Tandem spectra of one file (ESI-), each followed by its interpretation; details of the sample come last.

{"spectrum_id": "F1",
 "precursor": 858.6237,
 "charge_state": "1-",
 "data": {"92.101": 215, "116.049": 60, "232.009": 59, "233.873": 70, "253.858": 65, "267.232": 123, "281.249": [1000, "C18H33O2-"], "295.264": [377, "C19H35O2-"], "583.061": 66}}
Result: Composition C47H89NO10P-; not identified further. Class: Glycerophospholipids. Retention 199 s. Energy setting: 32.5.

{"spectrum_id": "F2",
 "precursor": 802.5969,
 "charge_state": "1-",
 "data": {"59.012": 91, "78.958": 68, "92.099": 117, "92.104": 60, "253.219": 145, "255.234": [79, "C16H31O2-"], "279.233": [129, "C18H31O2-"], "281.249": [1000, "C18H33O2-"], "440.440": 30, "464.315": 39, "680.838": 35, "728.562": 67}}
Result: Composition C44H85NO9P-; not identified further. Retention 199 s. Energy setting: 32.5.

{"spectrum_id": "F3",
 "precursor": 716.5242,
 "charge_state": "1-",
 "data": {"78.958": 40, "92.101": 33, "140.011": [65, "C2H7NO4P-"], "196.038": [40, "C5H11NO5P-"], "253.217": [478, "C16H29O2-"], "255.233": [443, "C16H31O2-"], "281.249": [1000, "C18H33O2-"], "283.264": [162, "C18H35O2-"]}}
Result: Level 3: PE 34:1 | C39H76NO8P | [M-H]-. Only the total of carbons and double bonds is known. Retention 201 s. Energy setting: 32.5.

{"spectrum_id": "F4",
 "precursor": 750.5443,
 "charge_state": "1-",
 "data": {"59.012": 55, "78.958": 117, "140.011": 75, "196.038": [52, "C5H11NO5P-"], "259.243": [93, "C19H31-"], "267.269": [49, "C18H35O-"], "303.233": [1000, "C20H31O2-"], "305.248": 33, "331.264": [191, "C22H35O2-"], "446.305": 46, "464.314": [138, "C23H47NO6P-"]}}
Result: Likely formula C43H78NO7P ([M-H]-, ion C43H77NO7P-). Class: Glycerophospholipids. Retention 201 s. Energy setting: 32.5.

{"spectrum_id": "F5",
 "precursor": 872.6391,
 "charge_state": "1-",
 "data": {"78.958": 113, "92.101": 72, "152.995": [151, "C3H6O5P-"], "258.746": 35, "281.249": [1000, "C18H33O2-"], "309.281": 386, "367.358": [278, "C24H47O2-"], "503.352": [60, "C27H52O6P-"], "515.971": 35, "758.996": 36, "798.599": [55, "C45H85NO8P- (C3H6O2 lost)"]}}
Result: Level 3: PC 18:1_20:1 | C46H88NO8P | [M+CH3COO]-. Chain lengths come from the fragments; sn-positions and double-bond positions are open. Retention 201 s. Energy setting: 32.5.

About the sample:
Organism: Homo sapiens
Mass spectrometer: Thermo Q Exactive Orbitrap
Strain: A375
Material: melanoma cells
Method: negative ion mode, C18 reversed phase
Extract: methanol
Run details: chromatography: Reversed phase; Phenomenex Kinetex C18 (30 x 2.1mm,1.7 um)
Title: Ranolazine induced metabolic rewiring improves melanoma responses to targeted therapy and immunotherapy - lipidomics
